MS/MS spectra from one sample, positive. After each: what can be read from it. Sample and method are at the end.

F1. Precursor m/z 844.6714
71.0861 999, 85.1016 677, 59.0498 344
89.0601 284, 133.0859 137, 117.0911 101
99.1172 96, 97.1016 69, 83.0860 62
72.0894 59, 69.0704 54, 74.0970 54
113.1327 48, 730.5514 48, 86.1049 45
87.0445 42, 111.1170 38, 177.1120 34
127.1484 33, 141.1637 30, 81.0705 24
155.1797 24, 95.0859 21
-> Likely formula C44H90O13 ([M+NH4]+, ion C44H94NO13+). Retention 684 s.
Annotated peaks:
59.0498 = C3H7O+
69.0704 = C5H9+
71.0861 = C5H11+
83.0860 = C6H11+
85.1016 = C6H13+
87.0445 = C4H7O2+
97.1016 = C7H13+
99.1172 = C7H15+
113.1327 = C8H17+
117.0911 = C6H13O2+

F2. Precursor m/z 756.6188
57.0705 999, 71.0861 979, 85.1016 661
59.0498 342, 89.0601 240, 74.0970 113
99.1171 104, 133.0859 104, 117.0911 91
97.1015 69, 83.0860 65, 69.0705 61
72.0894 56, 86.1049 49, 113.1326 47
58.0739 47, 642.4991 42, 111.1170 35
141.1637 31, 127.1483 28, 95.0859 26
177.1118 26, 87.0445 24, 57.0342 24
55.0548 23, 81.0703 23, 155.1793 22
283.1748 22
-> Likely formula C40H82O11 ([M+NH4]+, ion C40H86NO11+). Retention 686 s.
Annotated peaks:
57.0705 = C4H9+
59.0498 = C3H7O+
69.0705 = C5H9+
71.0861 = C5H11+
83.0860 = C6H11+
85.1016 = C6H13+
97.1015 = C7H13+
99.1171 = C7H15+
113.1326 = C8H17+
117.0911 = C6H13O2+
Ranked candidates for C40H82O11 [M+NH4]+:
CCCCCCCCCCOCC(C)OCC(C)OCC(C)OCC(C)OCC(C)OCC(C)OCC(C)OCC(C)OCC(C)OCC(C)O (in silico) 15%
CCCCCCCCCCOC(C)COC(C)COC(C)COC(C)COC(C)COC(C)COC(C)COC(C)COC(C)COC(C)CO 11%
CCCCCCCCCCCCCCOCC(C)OCC(C)OCC(C)OCC(C)OCC(C)OCC(C)OCCOCCOCCOCCO 4%
not listed 70%

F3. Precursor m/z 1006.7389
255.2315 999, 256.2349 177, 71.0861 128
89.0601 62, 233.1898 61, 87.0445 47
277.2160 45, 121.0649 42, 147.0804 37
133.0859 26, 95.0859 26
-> Unassigned. Retention 686 s.

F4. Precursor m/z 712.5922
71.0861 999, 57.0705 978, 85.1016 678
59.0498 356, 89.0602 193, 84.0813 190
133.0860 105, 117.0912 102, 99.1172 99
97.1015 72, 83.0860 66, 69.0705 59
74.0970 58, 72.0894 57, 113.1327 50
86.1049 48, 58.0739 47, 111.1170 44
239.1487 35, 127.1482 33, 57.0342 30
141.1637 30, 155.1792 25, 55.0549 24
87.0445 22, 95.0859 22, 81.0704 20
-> Likely formula C38H78O10 ([M+NH4]+, ion C38H82NO10+). Retention 686 s.
Annotated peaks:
57.0705 = C4H9+
59.0498 = C3H7O+
69.0705 = C5H9+
71.0861 = C5H11+
83.0860 = C6H11+
85.1016 = C6H13+
97.1015 = C7H13+
99.1172 = C7H15+
111.1170 = C8H15+
113.1327 = C8H17+
117.0912 = C6H13O2+
Ranked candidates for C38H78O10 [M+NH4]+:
CCCCCCCCCCCCCCOCC(C)OCC(C)OCC(C)OCC(C)OCC(C)OCC(C)OCCOCCOCCO 15%
not listed 85%

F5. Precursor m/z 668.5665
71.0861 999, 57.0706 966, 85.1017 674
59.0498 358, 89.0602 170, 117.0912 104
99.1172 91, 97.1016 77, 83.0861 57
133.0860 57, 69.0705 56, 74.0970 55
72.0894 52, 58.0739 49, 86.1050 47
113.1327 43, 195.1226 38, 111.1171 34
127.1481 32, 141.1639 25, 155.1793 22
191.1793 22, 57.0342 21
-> Likely formula C36H74O9 ([M+NH4]+, ion C36H78NO9+). Likely class: Organooxygen compounds. Retention 688 s.
Annotated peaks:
57.0706 = C4H9+
59.0498 = C3H7O+
69.0705 = C5H9+
71.0861 = C5H11+
83.0861 = C6H11+
85.1017 = C6H13+
97.1016 = C7H13+
99.1172 = C7H15+
113.1327 = C8H17+
117.0912 = C6H13O2+
Ranked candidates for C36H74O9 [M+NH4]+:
CCCCCCCCCCCCOCC(C)OCC(C)OCC(C)OCC(C)OCC(C)OCC(C)OCC(C)OCC(C)O (in silico) 13%
CCCCCCCCCCCCOC(C)COC(C)COC(C)COC(C)COC(C)COC(C)COC(C)COC(C)CO 13%
CCCCCCCCCCCCCCOCC(C)OCC(C)OCC(C)OCC(C)OCC(C)OCC(C)OCCOCCO 4%
not listed 70%

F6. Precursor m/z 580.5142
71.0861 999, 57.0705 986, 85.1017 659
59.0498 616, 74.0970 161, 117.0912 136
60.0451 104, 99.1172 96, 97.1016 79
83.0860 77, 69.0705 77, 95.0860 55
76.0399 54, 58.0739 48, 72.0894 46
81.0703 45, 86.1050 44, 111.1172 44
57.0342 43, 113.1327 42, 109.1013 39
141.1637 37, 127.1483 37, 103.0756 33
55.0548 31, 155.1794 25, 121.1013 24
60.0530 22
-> Likely formula C32H66O7 ([M+NH4]+, ion C32H70NO7+). Retention 690 s.
Annotated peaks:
57.0342 = C3H5O+
57.0705 = C4H9+
59.0498 = C3H7O+
69.0705 = C5H9+
71.0861 = C5H11+
81.0703 = C6H9+
83.0860 = C6H11+
85.1017 = C6H13+
95.0860 = C7H11+
97.1016 = C7H13+
99.1172 = C7H15+
111.1172 = C8H15+
113.1327 = C8H17+
117.0912 = C6H13O2+
Ranked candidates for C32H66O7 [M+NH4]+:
CCCCCCCCCCCCCCOCC(C)OCC(C)OCC(C)OCC(C)OCC(C)OCC(C)O (in silico) 20%
not listed 80%

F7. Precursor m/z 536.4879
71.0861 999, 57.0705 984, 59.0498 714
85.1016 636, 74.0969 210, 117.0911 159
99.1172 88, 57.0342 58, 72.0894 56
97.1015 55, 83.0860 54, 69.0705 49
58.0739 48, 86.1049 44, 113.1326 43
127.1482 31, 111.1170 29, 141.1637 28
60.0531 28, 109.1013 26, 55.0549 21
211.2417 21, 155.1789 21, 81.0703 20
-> Ion formula C30H66NO6+; adduct and structure open. Retention 691 s.
Annotated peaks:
57.0342 = C3H5O+
57.0705 = C4H9+
59.0498 = C3H7O+
69.0705 = C5H9+
71.0861 = C5H11+
83.0860 = C6H11+
85.1016 = C6H13+
97.1015 = C7H13+
99.1172 = C7H15+
113.1326 = C8H17+
117.0911 = C6H13O2+

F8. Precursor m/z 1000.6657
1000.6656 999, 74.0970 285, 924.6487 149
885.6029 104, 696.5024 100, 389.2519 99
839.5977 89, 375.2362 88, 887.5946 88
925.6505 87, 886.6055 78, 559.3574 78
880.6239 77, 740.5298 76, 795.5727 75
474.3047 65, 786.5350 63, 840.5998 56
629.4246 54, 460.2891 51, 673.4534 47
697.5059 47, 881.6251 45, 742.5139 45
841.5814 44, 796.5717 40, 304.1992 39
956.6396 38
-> No annotation. Retention 691 s.

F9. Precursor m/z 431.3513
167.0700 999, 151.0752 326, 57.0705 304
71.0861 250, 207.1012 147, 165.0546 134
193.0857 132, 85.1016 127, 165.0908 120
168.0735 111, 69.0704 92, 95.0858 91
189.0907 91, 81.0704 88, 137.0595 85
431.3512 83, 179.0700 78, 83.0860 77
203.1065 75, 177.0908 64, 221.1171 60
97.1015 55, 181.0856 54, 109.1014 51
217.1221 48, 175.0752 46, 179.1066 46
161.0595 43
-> Ion formula C28H47O3+; adduct and structure open. Likely class: Prenol lipids. Retention 693 s.
Annotated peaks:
57.0705 = C4H9+
69.0704 = C5H9+
71.0861 = C5H11+
81.0704 = C6H9+
83.0860 = C6H11+
85.1016 = C6H13+
95.0858 = C7H11+
97.1015 = C7H13+
109.1014 = C8H13+
137.0595 = C8H9O2+
151.0752 = C9H11O2+
161.0595 = C10H9O2+
165.0546 = C9H9O3+
165.0908 = C10H13O2+
167.0700 = C9H11O3+
175.0752 = C11H11O2+
177.0908 = C11H13O2+
179.0700 = C10H11O3+
179.1066 = C11H15O2+
181.0856 = C10H13O3+
189.0907 = C12H13O2+
193.0857 = C11H13O3+
203.1065 = C13H15O2+
207.1012 = C12H15O3+
217.1221 = C14H17O2+
221.1171 = C13H17O3+
431.3512 = precursor

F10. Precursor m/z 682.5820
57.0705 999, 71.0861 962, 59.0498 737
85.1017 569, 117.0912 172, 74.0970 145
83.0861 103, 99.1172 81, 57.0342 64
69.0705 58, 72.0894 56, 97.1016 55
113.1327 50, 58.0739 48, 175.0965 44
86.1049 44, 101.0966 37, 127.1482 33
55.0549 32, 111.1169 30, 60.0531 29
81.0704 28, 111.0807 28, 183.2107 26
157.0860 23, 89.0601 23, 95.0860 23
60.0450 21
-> Likely formula C37H76O9 ([M+NH4]+, ion C37H80NO9+). Retention 694 s.
Annotated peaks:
57.0342 = C3H5O+
57.0705 = C4H9+
59.0498 = C3H7O+
69.0705 = C5H9+
71.0861 = C5H11+
83.0861 = C6H11+
85.1017 = C6H13+
97.1016 = C7H13+
99.1172 = C7H15+
113.1327 = C8H17+
117.0912 = C6H13O2+
175.0965 = C8H15O4+
Ranked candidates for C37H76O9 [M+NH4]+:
CCCCCCCCCCCCCOCC(C)OCC(C)OCC(C)OCC(C)OCC(C)OCC(C)OCC(C)OCC(C)O (in silico) 13%
CCCCCCCCCCCCCCCOCC(C)OCC(C)OCC(C)OCC(C)OCC(C)OCC(C)OCCOCCO 6%
not listed 81%

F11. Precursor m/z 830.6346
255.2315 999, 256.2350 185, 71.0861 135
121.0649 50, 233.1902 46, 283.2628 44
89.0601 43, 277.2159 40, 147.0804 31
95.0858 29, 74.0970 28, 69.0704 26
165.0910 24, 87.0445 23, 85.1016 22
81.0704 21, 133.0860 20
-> No annotation. Retention 697 s.

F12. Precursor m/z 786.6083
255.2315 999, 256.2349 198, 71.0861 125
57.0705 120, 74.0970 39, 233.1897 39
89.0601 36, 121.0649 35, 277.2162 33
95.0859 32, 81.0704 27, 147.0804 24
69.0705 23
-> No annotation. Retention 698 s.

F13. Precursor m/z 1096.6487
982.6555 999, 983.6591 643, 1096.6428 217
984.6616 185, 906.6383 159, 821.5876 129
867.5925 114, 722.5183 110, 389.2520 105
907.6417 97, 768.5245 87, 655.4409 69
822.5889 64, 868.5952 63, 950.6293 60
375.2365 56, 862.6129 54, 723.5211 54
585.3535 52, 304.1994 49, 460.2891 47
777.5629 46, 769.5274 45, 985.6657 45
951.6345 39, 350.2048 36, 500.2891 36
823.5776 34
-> Unknown. Retention 706 s.

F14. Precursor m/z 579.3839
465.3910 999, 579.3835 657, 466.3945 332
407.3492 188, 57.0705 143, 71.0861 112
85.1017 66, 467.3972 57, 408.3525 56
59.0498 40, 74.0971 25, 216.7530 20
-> Unassigned. Retention 708 s.

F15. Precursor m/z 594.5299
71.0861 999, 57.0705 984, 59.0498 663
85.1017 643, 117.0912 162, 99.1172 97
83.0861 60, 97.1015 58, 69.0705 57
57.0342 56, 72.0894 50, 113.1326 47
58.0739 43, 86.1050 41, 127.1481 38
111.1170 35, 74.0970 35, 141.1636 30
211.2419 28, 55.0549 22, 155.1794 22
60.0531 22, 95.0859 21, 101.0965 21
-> Likely formula C33H68O7 ([M+NH4]+, ion C33H72NO7+). Likely class: Organooxygen compounds. Retention 710 s.
Annotated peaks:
57.0342 = C3H5O+
57.0705 = C4H9+
59.0498 = C3H7O+
69.0705 = C5H9+
71.0861 = C5H11+
83.0861 = C6H11+
85.1017 = C6H13+
97.1015 = C7H13+
99.1172 = C7H15+
113.1326 = C8H17+
117.0912 = C6H13O2+
Ranked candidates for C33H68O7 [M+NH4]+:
CCCCCCCCCCCCCCCOCC(C)OCC(C)OCC(C)OCC(C)OCC(C)OCC(C)O (in silico) 18%
not listed 82%

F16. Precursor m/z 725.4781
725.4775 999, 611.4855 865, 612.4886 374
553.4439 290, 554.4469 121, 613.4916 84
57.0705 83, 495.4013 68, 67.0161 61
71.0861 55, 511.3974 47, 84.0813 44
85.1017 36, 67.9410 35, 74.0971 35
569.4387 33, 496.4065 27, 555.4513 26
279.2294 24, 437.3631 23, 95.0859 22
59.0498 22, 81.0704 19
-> No confident match or formula. Retention 717 s.

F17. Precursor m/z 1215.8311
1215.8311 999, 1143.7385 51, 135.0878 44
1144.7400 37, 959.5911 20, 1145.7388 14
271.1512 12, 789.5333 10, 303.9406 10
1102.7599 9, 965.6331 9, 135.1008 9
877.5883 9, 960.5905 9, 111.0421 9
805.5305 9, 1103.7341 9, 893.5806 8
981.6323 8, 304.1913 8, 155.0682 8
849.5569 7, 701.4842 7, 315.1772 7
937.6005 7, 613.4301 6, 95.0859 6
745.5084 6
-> Not annotated. Retention 718 s.

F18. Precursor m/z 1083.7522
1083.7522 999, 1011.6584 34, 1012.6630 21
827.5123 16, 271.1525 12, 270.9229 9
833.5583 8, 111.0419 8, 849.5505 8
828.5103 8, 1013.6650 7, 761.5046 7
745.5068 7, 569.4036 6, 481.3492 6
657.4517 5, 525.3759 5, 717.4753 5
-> No confident match or formula. Retention 726 s.

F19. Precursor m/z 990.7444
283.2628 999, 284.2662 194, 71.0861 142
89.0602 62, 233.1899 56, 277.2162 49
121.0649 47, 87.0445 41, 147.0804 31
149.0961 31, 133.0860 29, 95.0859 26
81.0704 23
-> Not annotated. Retention 726 s.

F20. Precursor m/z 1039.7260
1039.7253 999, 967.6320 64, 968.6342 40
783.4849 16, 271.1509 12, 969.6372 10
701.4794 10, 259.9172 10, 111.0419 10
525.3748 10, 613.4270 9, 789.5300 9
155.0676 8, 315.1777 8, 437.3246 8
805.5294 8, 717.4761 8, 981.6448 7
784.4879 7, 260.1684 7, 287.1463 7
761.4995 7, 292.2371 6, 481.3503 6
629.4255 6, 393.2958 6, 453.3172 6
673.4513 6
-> No annotation. Retention 727 s.

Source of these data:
Source given for the study: environmental samples
Instrument: Q Exactive HF
Preparation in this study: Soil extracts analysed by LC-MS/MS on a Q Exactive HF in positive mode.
Method: positive mode LC-MS/MS, Q Exactive HF
Setting: forest
Material: forest soil
Study: Tuebingen Forest Soil Meta-Metabolome
MassIVE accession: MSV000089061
